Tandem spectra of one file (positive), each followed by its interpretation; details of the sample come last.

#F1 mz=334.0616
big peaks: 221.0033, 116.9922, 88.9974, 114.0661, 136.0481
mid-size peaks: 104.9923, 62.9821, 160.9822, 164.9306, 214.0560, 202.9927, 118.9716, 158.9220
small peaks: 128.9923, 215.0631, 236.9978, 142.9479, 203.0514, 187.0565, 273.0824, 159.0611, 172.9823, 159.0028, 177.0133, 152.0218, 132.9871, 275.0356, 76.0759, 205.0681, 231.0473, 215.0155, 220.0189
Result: Unknown. It comes off at 19 s.

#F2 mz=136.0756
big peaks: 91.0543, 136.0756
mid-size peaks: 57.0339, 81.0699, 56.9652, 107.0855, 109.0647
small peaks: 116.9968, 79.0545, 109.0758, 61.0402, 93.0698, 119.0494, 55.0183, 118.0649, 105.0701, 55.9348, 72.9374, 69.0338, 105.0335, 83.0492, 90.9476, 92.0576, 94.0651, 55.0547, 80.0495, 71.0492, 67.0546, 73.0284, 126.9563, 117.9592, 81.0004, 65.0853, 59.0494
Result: Composition C8H10NO+; not identified further. (p = 1.00). It comes off at 10 s.
Peak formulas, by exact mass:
m/z 136.0756 precursor
m/z 119.0494 C8H7O+
m/z 118.0649 C8H8N+
m/z 109.0647 C7H9O+
m/z 105.0335 C7H5O+
m/z 94.0651 C6H8N+
m/z 93.0698 C7H9+
m/z 91.0543 C7H7+
m/z 83.0492 C5H7O+
m/z 81.0699 C6H9+
m/z 80.0495 C5H6N+
m/z 79.0545 C6H7+
m/z 71.0492 C4H7O+
m/z 69.0338 C4H5O+
m/z 67.0546 C5H7+
m/z 57.0339 C3H5O+
m/z 55.0547 C4H7+
m/z 55.0183 C3H3O+

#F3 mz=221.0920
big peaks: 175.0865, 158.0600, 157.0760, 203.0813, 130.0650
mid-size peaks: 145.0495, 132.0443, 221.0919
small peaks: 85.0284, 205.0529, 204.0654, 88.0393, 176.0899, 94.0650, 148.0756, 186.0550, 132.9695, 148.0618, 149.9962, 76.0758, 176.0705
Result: Ion C11H13N2O3+, likely [M+H]+ of C11H12N2O3; structure open. (p = 0.99). It comes off at 23 s.
Ranked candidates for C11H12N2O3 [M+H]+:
0.33 Oxindolylalanine, NC(CC1C(=O)Nc2ccccc21)C(=O)O
0.12 O=C(O)C1CC2(O)c3ccccc3NC2N1
0.05 O=CC1CC2(O)c3ccccc3NC2(O)N1
0.50 not listed
Peak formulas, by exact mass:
m/z 221.0919 precursor
m/z 204.0654 C11H10NO3+
m/z 203.0813 C11H11N2O2+
m/z 175.0865 C10H11N2O+
m/z 158.0600 C10H8NO+
m/z 157.0760 C10H9N2+
m/z 132.0443 C8H6NO+
m/z 130.0650 C9H8N+
m/z 85.0284 C4H5O2+

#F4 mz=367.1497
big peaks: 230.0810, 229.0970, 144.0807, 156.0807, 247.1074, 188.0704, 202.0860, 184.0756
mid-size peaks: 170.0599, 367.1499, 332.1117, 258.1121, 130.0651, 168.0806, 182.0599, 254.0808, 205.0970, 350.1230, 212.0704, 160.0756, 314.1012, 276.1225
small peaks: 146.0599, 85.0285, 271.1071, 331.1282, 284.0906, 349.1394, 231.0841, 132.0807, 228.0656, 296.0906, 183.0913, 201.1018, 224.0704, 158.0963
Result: Level 4: C17H23N2O7+. It comes off at 25 s.
Peak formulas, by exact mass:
m/z 367.1499 precursor
m/z 350.1230 C17H20NO7+
m/z 349.1394 C17H21N2O6+
m/z 332.1117 C17H18NO6+
m/z 331.1282 C17H19N2O5+
m/z 314.1012 C17H16NO5+
m/z 296.0906 C17H14NO4+
m/z 284.0906 C16H14NO4+
m/z 276.1225 C15H18NO4+
m/z 271.1071 C15H15N2O3+
m/z 258.1121 C15H16NO3+
m/z 254.0808 C15H12NO3+
m/z 247.1074 C13H15N2O3+
m/z 230.0810 C13H12NO3+
m/z 229.0970 C13H13N2O2+
m/z 224.0704 C14H10NO2+
m/z 205.0970 C11H13N2O2+
m/z 202.0860 C12H12NO2+
m/z 201.1018 C12H13N2O+
m/z 188.0704 C11H10NO2+
m/z 184.0756 C12H10NO+
m/z 183.0913 C12H11N2+
m/z 182.0599 C12H8NO+
m/z 170.0599 C11H8NO+
m/z 168.0806 C12H10N+
m/z 160.0756 C10H10NO+
m/z 158.0963 C11H12N+
m/z 156.0807 C11H10N+
m/z 146.0599 C9H8NO+
m/z 144.0807 C10H10N+
m/z 132.0807 C9H10N+
m/z 130.0651 C9H8N+
m/z 85.0285 C4H5O2+

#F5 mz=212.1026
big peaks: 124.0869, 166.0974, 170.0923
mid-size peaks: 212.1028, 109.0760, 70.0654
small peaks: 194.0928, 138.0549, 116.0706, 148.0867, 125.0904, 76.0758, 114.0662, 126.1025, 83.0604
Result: Ion C9H14N3O3+, likely [M+H]+ of C9H13N3O3; structure open. Likely class: Carboxylic acids and derivatives. (p = 1.00). It comes off at 19 s.
Ranked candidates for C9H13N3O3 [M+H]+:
0.07 N-Acetyl-1-methyl-histidine, CC(=O)NC(Cc1cn(C)cn1)C(=O)O
0.05 N-Acetyl-3-methylhistidine, CC(=O)NC(Cc1cncn1C)C(=O)O
0.88 not listed
Peak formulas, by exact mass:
m/z 212.1028 precursor
m/z 194.0928 C9H12N3O2+
m/z 170.0923 C7H12N3O2+
m/z 166.0974 C8H12N3O+
m/z 138.0549 C7H8NO2+
m/z 124.0869 C6H10N3+
m/z 116.0706 C5H10NO2+
m/z 109.0760 C6H9N2+
m/z 70.0654 C4H8N+

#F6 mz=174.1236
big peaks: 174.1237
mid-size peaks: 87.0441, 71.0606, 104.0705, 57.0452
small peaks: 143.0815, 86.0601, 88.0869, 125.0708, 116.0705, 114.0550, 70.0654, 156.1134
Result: Ion C7H16N3O2+, likely [M+H]+ of C7H15N3O2; structure open. (p = 0.99). It comes off at 22 s.
Ranked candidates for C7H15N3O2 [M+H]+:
0.21 CN=C(NC)NCCCC(=O)O (in silico)
0.79 not listed
Peak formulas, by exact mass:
m/z 174.1237 precursor
m/z 143.0815 C6H11N2O2+
m/z 125.0708 C6H9N2O+
m/z 116.0705 C5H10NO2+
m/z 104.0705 C4H10NO2+
m/z 88.0869 C3H10N3+
m/z 87.0441 C4H7O2+
m/z 86.0601 C4H8NO+
m/z 71.0606 C3H7N2+
m/z 57.0452 C2H5N2+

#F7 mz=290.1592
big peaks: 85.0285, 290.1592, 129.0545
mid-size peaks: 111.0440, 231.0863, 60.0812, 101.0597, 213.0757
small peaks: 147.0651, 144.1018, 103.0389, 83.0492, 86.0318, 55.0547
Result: CAR 6:1;O2, C13H23NO6, [M+H]+ (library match). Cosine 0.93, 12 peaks. It comes off at 29 s.
Peak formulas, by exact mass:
m/z 290.1592 precursor
m/z 231.0863 C10H15O6+
m/z 213.0757 C10H13O5+
m/z 144.1018 C7H14NO2+
m/z 129.0545 C6H9O3+
m/z 111.0440 C6H7O2+
m/z 103.0389 C4H7O3+
m/z 101.0597 C5H9O2+
m/z 85.0285 C4H5O2+
m/z 83.0492 C5H7O+
m/z 60.0812 C3H10N+
m/z 55.0547 C4H7+

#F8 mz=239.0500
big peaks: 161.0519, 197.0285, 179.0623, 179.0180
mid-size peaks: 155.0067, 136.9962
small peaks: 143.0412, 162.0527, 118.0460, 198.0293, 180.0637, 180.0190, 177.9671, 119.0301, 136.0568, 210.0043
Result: Unassigned. It comes off at 13 s.

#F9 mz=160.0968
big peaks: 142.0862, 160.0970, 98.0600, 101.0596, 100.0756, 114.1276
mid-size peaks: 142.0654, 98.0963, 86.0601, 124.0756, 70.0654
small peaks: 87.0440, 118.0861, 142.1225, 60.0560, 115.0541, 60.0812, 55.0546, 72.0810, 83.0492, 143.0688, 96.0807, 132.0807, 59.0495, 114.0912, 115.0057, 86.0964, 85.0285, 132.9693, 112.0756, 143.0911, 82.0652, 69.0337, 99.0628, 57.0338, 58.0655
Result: Ion C7H14NO3+, likely [M+H]+ of C7H13NO3; structure open. Likely class: Pyrrolidines. (p = 0.95). It comes off at 25 s.
Ranked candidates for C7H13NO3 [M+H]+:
0.19 1-(2,3-dihydroxypropyl)pyrrolidin-2-one, O=C1CCCN1CC(O)CO (in silico)
0.81 not listed
Peak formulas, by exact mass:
m/z 160.0970 precursor
m/z 142.0862 C7H12NO2+
m/z 124.0756 C7H10NO+
m/z 118.0861 C5H12NO2+
m/z 101.0596 C5H9O2+
m/z 100.0756 C5H10NO+
m/z 98.0963 C6H12N+
m/z 98.0600 C5H8NO+
m/z 96.0807 C6H10N+
m/z 87.0440 C4H7O2+
m/z 86.0601 C4H8NO+
m/z 83.0492 C5H7O+
m/z 72.0810 C4H10N+
m/z 70.0654 C4H8N+
m/z 60.0812 C3H10N+
m/z 55.0546 C4H7+

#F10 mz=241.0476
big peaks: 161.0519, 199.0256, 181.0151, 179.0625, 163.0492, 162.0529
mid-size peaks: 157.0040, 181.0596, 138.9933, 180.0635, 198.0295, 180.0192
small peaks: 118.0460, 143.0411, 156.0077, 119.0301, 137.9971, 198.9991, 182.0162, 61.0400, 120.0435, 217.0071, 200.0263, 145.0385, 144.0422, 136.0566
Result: Unassigned. It comes off at 13 s.

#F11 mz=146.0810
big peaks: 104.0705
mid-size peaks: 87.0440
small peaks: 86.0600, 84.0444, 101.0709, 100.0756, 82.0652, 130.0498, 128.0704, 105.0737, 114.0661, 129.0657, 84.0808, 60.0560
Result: Composition C6H12NO3+; not identified further. (p = 1.00). It comes off at 16 s.
Peak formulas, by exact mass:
m/z 104.0705 C4H10NO2+
m/z 87.0440 C4H7O2+
m/z 86.0600 C4H8NO+
m/z 84.0444 C4H6NO+

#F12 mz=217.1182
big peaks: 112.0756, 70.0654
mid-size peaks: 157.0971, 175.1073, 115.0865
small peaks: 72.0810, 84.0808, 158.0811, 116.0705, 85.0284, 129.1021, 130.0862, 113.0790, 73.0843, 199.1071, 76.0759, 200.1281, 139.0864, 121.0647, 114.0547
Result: [M+H]+ of 2,5-Bis(acetylamino)pentanoic acid (C9H16N2O4); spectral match. CC(=O)NCCCC(NC(C)=O)C(=O)O. Compound class: Organic acids and derivatives / Carboxylic acids and derivatives. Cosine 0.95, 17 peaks. It comes off at 23 s.
Peak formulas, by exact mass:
m/z 199.1071 C9H15N2O3+
m/z 175.1073 C7H15N2O3+
m/z 158.0811 C7H12NO3+
m/z 157.0971 C7H13N2O2+
m/z 139.0864 C7H11N2O+
m/z 130.0862 C6H12NO2+
m/z 129.1021 C6H13N2O+
m/z 121.0647 C8H9O+
m/z 116.0705 C5H10NO2+
m/z 115.0865 C5H11N2O+
m/z 114.0547 C5H8NO2+
m/z 112.0756 C6H10NO+
m/z 85.0284 C4H5O2+
m/z 84.0808 C5H10N+
m/z 72.0810 C4H10N+
m/z 70.0654 C4H8N+

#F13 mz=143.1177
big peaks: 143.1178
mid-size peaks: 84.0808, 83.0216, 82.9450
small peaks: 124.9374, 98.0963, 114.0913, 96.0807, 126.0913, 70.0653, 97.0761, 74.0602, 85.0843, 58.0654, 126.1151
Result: Composition C7H15N2O+; not identified further. (p = 0.98). It comes off at 16 s.
Peak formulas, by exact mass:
m/z 143.1178 precursor
m/z 126.0913 C7H12NO+
m/z 114.0913 C6H12NO+
m/z 98.0963 C6H12N+
m/z 96.0807 C6H10N+
m/z 84.0808 C5H10N+
m/z 70.0653 C4H8N+

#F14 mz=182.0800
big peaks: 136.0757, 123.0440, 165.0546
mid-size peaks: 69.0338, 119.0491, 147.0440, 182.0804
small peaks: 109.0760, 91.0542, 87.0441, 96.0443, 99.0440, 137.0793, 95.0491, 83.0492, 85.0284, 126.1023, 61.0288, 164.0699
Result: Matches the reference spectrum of Tyrosine. Formula C9H11NO3, ion [M+H]+, structure NC(Cc1ccc(O)cc1)C(=O)O. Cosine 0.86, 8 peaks. It comes off at 20 s.
Peak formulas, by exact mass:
m/z 182.0804 precursor
m/z 165.0546 C9H9O3+
m/z 147.0440 C9H7O2+
m/z 136.0757 C8H10NO+
m/z 123.0440 C7H7O2+
m/z 119.0491 C8H7O+
m/z 95.0491 C6H7O+
m/z 91.0542 C7H7+

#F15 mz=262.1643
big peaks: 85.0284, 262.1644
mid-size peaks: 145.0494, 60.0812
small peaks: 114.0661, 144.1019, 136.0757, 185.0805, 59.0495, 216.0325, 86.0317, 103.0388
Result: acylcarnitine; CAR 5:0;O; C12H23NO5; [M+H]+. It comes off at 24 s.
Peak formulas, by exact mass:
m/z 262.1644 precursor
m/z 145.0494 C6H9O4+
m/z 144.1019 C7H14NO2+
m/z 85.0284 C4H5O2+
m/z 60.0812 C3H10N+

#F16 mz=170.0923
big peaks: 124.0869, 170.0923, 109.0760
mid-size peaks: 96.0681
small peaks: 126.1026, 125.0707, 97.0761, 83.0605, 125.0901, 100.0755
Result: Composition C7H12N3O2+; not identified further. Likely class: Carboxylic acids and derivatives. (p = 1.00). It comes off at 15 s.
Peak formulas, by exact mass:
m/z 170.0923 precursor
m/z 126.1026 C6H12N3+
m/z 125.0707 C6H9N2O+
m/z 124.0869 C6H10N3+
m/z 109.0760 C6H9N2+
m/z 97.0761 C5H9N2+

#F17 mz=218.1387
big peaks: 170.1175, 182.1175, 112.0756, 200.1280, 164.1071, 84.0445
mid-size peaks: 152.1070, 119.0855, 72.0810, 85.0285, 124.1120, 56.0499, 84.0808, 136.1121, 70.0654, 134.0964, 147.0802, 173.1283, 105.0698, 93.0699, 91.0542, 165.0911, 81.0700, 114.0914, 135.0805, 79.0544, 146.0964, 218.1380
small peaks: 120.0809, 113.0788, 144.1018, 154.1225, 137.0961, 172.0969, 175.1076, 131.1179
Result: Composition C10H20NO4+; not identified further. (p = 1.00). It comes off at 29 s.
Peak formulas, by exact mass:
m/z 218.1380 precursor
m/z 200.1280 C10H18NO3+
m/z 182.1175 C10H16NO2+
m/z 172.0969 C8H14NO3+
m/z 170.1175 C9H16NO2+
m/z 165.0911 C10H13O2+
m/z 164.1071 C10H14NO+
m/z 154.1225 C9H16NO+
m/z 152.1070 C9H14NO+
m/z 147.0802 C10H11O+
m/z 146.0964 C10H12N+
m/z 144.1018 C7H14NO2+
m/z 137.0961 C9H13O+
m/z 136.1121 C9H14N+
m/z 135.0805 C9H11O+
m/z 134.0964 C9H12N+
m/z 124.1120 C8H14N+
m/z 120.0809 C8H10N+
m/z 119.0855 C9H11+
m/z 114.0914 C6H12NO+
m/z 112.0756 C6H10NO+
m/z 105.0698 C8H9+
m/z 93.0699 C7H9+
m/z 91.0542 C7H7+
m/z 85.0285 C4H5O2+
m/z 84.0808 C5H10N+
m/z 84.0445 C4H6NO+
m/z 81.0700 C6H9+
m/z 79.0544 C6H7+
m/z 72.0810 C4H10N+
m/z 70.0654 C4H8N+
m/z 56.0499 C3H6N+

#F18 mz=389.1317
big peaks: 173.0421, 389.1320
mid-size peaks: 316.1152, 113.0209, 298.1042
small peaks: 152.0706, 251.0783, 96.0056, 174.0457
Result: Ion C17H22N2NaO7+, likely [M+Na]+ of C17H22N2O7; structure open. (p = 0.95). It comes off at 26 s.
Ranked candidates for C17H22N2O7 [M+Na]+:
0.49 O=C(O)C1Cc2c([nH]c3ccccc23)C(C(O)C(O)C(O)C(O)CO)N1
0.15 Tryptophan 2-C-mannoside, NC(Cc1c(C2OC(CO)C(O)C(O)C2O)[nH]c2ccccc12)C(=O)O
0.04 CCC(O)C(O)(O)C(O)(O)C1NC(C(=O)O)Cc2c1[nH]c1ccccc21
0.32 not listed
Peak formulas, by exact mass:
m/z 389.1320 precursor
m/z 316.1152 C15H19NNaO5+
m/z 298.1042 C15H17NNaO4+
m/z 173.0421 C5H10NaO5+
m/z 113.0209 C3H6NaO3+

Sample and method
Species: Homo sapiens
Instrument: Q Exactive
Preparation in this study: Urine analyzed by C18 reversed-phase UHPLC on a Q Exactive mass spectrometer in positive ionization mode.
Sample metadata: material: urine; method: C18 RP-UHPLC positive mode, Q Exactive; clinical group: healthy
Title: SEED Grants - - Urine
Repository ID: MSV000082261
